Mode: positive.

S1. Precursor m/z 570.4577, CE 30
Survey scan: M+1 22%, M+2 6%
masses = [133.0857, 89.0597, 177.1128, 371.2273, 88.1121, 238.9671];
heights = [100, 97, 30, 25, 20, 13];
assignment = ["C6H13O3+", "C4H9O2+", "C8H17O4+", "C16H35O9+ (C13H29N lost)", "", ""]
Interpretation: C29H64NO9+; most likely C29H60O9 as [M+NH4]+. No structure assigned. Observed at 18.9 min.
Chance of each structure for C29H60O9 [M+NH4]+: CCCCCCCCCCCC(C)OCCOCCOCCOCCOCCOCCOCCOCCO, p=26%; CCCCCCCCCCCCCOCCOCCOCCOCCOCCOCCOCCOCCO, p=14%; CCCCCCCCCCC(CC)OCCOCCOCCOCCOCCOCCOCCOCCO (in silico), p=4%; CCCCCCC(CCCCCC)OCCOCCOCCOCCOCCOCCOCCOCCO (in silico), p=3%; not listed, p=53%

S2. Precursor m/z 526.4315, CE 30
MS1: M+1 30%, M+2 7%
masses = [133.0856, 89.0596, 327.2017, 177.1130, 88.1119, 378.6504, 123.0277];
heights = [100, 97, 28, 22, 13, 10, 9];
assignment = ["", "", "C14H31O8+ (C13H29N lost)", "", "", "", "C3H7O5+"]
Interpretation: C27H60NO8+; most likely C27H56O8 as [M+NH4]+. No structure assigned. Observed at 19.0 min.
Chance of each structure for C27H56O8 [M+NH4]+: CCCCCCCCCCCCCOCCOCCOCCOCCOCCOCCOCCO, p=19%; CCCCCCCCCCCC(C)OCCOCCOCCOCCOCCOCCOCCO (in silico), p=10%; not listed, p=71%

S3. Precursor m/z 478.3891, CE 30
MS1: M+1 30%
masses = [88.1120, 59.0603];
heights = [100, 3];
assignment = ["C5H14N+", ""]
Interpretation: The ion is C29H52NO4+. Observed at 19.0 min.

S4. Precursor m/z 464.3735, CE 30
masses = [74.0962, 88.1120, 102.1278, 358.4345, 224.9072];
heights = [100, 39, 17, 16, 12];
assignment = ["C4H12N+", "C5H14N+", "C6H16N+", "", ""]
Interpretation: The ion is C28H50NO4+. Observed at 18.9 min.

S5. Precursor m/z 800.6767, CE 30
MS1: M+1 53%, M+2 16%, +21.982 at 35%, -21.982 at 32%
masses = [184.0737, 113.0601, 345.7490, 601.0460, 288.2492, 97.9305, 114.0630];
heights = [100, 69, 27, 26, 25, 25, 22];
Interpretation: Not annotated. Observed at 19.0 min.

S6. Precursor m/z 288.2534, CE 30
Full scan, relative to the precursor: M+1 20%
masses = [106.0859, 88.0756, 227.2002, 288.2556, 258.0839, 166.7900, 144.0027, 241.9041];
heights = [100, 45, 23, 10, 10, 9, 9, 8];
assignment = ["C4H12NO2+ (C12H22O lost)", "C4H10NO+", "C14H27O2+ (C2H7NO lost)", "precursor", "", "", "", ""]
Interpretation: [M+H]+ of C16H33NO3: Lauryl diethanolamide, CCCCCCCCCCCC(=O)N(CCO)CCO, or an isomer much like it. Observed at 19.0 min.
Chance of each structure for C16H33NO3 [M+H]+: Lauryl diethanolamide, CCCCCCCCCCCC(=O)N(CCO)CCO, p=16%; not listed, p=84%

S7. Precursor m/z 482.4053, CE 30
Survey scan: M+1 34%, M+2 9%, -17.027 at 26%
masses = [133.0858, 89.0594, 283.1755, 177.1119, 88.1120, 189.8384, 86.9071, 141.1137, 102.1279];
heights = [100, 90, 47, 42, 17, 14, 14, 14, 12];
assignment = ["", "", "C12H27O7+ (C13H29N lost)", "", "", "", "", "", ""]
Interpretation: C25H56NO7+; most likely C25H52O7 as [M+NH4]+. No structure assigned. Class: Organooxygen compounds. Observed at 19.0 min.
Chance of each structure for C25H52O7 [M+NH4]+: CCCCCCCCCCCCCOCCOCCOCCOCCOCCOCCO, p=28%; CCCCCCCCCCCC(C)OCCOCCOCCOCCOCCOCCO (in silico), p=6%; not listed, p=66%

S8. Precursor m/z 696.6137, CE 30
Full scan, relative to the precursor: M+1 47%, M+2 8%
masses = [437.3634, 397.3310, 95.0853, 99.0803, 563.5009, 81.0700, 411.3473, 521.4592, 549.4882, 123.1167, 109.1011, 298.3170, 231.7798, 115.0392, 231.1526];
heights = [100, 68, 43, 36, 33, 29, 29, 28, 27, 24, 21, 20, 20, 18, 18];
assignment = ["", "C24H45O4+", "C7H11+", "C6H11O+", "C36H67O4+ (C6H15NO2 lost)", "C6H9+", "C25H47O4+", "", "C35H65O4+ (C7H17NO2 lost)", "C9H15+", "C8H13+", "", "", "C5H7O3+", ""]
Interpretation: triacylglycerol; TG 39:1; C42H78O6; [M+NH4]+. Observed at 18.9 min.

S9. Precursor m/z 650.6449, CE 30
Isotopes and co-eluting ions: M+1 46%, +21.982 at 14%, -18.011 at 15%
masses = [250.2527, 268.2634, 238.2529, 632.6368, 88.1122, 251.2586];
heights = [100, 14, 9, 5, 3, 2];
assignment = ["C17H32N+", "C17H34NO+", "C16H32N+", "", "", ""]
Interpretation: C42H84NO3+; most likely C42H83NO3 as [M+H]+. No structure assigned. Observed at 19.0 min.

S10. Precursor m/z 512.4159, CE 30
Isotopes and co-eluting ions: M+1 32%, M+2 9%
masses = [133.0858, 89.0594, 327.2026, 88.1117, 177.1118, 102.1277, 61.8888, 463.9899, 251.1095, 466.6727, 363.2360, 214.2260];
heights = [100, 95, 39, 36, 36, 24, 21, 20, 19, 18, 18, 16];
assignment = ["C6H13O3+", "C4H9O2+", "", "", "C8H17O4+", "", "", "", "", "", "", ""]
Interpretation: The ion is C26H58NO8+. Class: Organooxygen compounds. Observed at 19.0 min.

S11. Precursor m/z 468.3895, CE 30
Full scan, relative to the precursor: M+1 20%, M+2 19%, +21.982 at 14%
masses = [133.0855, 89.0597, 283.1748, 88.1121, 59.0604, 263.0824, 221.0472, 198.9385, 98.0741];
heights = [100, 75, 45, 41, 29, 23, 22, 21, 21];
assignment = ["", "", "C12H27O7+ (C12H27N lost)", "", "", "", "", "", ""]
Interpretation: The ion is C24H54NO7+. Class: Organooxygen compounds. Observed at 18.9 min.

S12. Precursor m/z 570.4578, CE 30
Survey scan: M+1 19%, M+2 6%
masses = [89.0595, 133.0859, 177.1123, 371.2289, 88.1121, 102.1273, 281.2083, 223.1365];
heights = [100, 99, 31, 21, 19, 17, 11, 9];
assignment = ["C4H9O2+", "C6H13O3+", "C8H17O4+", "", "", "", "", ""]
Interpretation: C29H64NO9+; most likely C29H60O9 as [M+NH4]+. No structure assigned. Class: Organooxygen compounds. Observed at 19.0 min.
Chance of each structure for C29H60O9 [M+NH4]+: CCCCCCCCCCCC(C)OCCOCCOCCOCCOCCOCCOCCOCCO, p=26%; CCCCCCCCCCCCCOCCOCCOCCOCCOCCOCCOCCOCCO, p=14%; CCCCCCCCCCC(CC)OCCOCCOCCOCCOCCOCCOCCOCCO (in silico), p=4%; CCCCCCC(CCCCCC)OCCOCCOCCOCCOCCOCCOCCOCCO (in silico), p=3%; not listed, p=53%

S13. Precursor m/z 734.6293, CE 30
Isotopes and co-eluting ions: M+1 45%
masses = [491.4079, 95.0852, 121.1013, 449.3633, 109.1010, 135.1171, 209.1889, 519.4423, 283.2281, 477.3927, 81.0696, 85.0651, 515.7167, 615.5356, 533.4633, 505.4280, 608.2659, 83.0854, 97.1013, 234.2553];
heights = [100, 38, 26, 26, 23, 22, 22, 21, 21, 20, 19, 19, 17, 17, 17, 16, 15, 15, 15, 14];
assignment = ["C31H55O4+", "C7H11+", "C9H13+", "", "C8H13+", "C10H15+", "C14H25O+", "", "C20H29N+•", "C30H53O4+", "C6H9+", "C5H9O+", "", "C43H69NO+•", "", "", "", "C6H11+", "C7H13+", ""]
Interpretation: Lipid: TG 42:3 (C45H80O6, [M+NH4]+). Sum composition; the individual chains are not resolved. Observed at 18.9 min.

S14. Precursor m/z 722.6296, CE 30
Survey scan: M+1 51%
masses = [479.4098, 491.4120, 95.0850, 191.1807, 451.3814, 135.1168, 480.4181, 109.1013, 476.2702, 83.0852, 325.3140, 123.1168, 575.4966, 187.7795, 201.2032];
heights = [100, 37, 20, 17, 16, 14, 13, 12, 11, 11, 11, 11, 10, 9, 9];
assignment = ["C30H55O4+", "", "C7H11+", "", "", "C10H15+", "", "C8H13+", "", "C6H11+", "", "C9H15+", "", "", ""]
Interpretation: C44H84NO6+; most likely C44H80O6 as [M+NH4]+. No structure assigned. Observed at 19.0 min.

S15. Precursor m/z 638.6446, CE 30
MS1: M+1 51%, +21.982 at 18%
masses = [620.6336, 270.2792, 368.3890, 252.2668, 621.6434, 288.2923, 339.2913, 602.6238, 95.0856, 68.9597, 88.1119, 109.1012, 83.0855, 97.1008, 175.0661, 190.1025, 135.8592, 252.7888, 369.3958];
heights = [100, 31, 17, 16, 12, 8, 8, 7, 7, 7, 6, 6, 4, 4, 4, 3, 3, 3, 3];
assignment = ["C41H82NO2+ (H2O lost)", "C17H36NO+", "C24H50NO+", "", "", "", "", "C41H80NO+ (2 H2O lost)", "C7H11+", "", "C5H14N+", "C8H13+", "", "", "", "", "", "", ""]
Interpretation: C41H84NO3+; most likely C41H83NO3 as [M+H]+. No structure assigned. Observed at 18.9 min.

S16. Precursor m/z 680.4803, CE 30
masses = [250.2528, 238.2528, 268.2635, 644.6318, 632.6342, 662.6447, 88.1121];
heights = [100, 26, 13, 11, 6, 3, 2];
assignment = ["C17H32N+", "C16H32N+", "C17H34NO+", "", "", "", ""]
Interpretation: The ion is C42H67NO4P+. This ion alone may not settle the call. Observed at 19.0 min.

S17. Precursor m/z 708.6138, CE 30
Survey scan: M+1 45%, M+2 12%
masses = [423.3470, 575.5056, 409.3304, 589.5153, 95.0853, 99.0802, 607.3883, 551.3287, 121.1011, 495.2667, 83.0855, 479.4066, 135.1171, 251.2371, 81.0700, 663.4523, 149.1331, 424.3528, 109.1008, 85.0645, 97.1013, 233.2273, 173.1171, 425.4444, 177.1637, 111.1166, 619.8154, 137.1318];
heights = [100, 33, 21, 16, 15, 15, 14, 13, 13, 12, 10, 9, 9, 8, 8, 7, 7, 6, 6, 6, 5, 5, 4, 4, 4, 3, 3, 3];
assignment = ["C26H47O4+", "C40H65NO+•", "C25H45O4+", "", "C7H11+", "C6H11O+", "", "", "C9H13+", "", "C6H11+", "", "C10H15+", "C17H31O+", "C6H9+", "", "C11H17+", "", "C8H13+", "C5H9O+", "C7H13+", "", "C9H17O3+", "", "", "", "", ""]
Interpretation: The ion is C43H82NO6+. Observed at 19.0 min.

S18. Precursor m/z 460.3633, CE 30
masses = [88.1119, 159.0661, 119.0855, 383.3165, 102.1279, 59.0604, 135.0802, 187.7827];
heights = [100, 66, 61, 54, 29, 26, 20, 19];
assignment = ["", "", "C9H11+", "", "", "", "C9H11O+", ""]
Interpretation: The ion is C25H50NO6+. Observed at 19.0 min.

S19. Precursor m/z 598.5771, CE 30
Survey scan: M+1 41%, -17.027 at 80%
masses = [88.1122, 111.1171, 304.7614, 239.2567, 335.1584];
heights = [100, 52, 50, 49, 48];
assignment = ["", "C8H15+", "", "", ""]
Interpretation: The ion is C37H76NO4+. Observed at 19.0 min.

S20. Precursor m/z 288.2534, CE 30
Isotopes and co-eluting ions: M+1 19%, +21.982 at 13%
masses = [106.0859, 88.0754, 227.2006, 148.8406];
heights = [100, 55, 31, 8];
assignment = ["C4H12NO2+ (C12H22O lost)", "C4H10NO+", "C14H27O2+ (C2H7NO lost)", ""]
Interpretation: [M+H]+ of C16H33NO3: Lauryl diethanolamide, CCCCCCCCCCCC(=O)N(CCO)CCO, or an isomer much like it. Observed at 18.9 min.
Chance of each structure for C16H33NO3 [M+H]+: Lauryl diethanolamide, CCCCCCCCCCCC(=O)N(CCO)CCO, p=16%; not listed, p=84%

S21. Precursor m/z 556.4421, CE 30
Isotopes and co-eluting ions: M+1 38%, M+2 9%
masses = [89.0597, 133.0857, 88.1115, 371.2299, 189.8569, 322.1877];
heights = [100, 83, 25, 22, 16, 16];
assignment = ["C4H9O2+", "C6H13O3+", "", "", "", ""]
Interpretation: The ion is C28H62NO9+. Observed at 19.0 min.

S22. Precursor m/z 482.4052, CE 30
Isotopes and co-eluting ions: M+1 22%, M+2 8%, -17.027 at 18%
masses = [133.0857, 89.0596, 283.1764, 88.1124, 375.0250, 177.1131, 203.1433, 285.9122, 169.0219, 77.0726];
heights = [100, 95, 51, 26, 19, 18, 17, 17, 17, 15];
assignment = ["", "", "", "", "", "", "C14H19O+", "", "", ""]
Interpretation: The ion is C25H56NO7+. Observed at 18.9 min.

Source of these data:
Organism: Caenorhabditis elegans
MS platform: Thermo Orbitrap ID-X Tribrid
Run details: medium: NGM plates with OP50, 51 mM NaCl; genotype: osm-8(dr170) ptr-23(dr180) double mutant; method: positive mode lipidomics, C18; time: day 1 adult; material: whole worms (day 1 adults); sample source: C.Elegans tissue
Study: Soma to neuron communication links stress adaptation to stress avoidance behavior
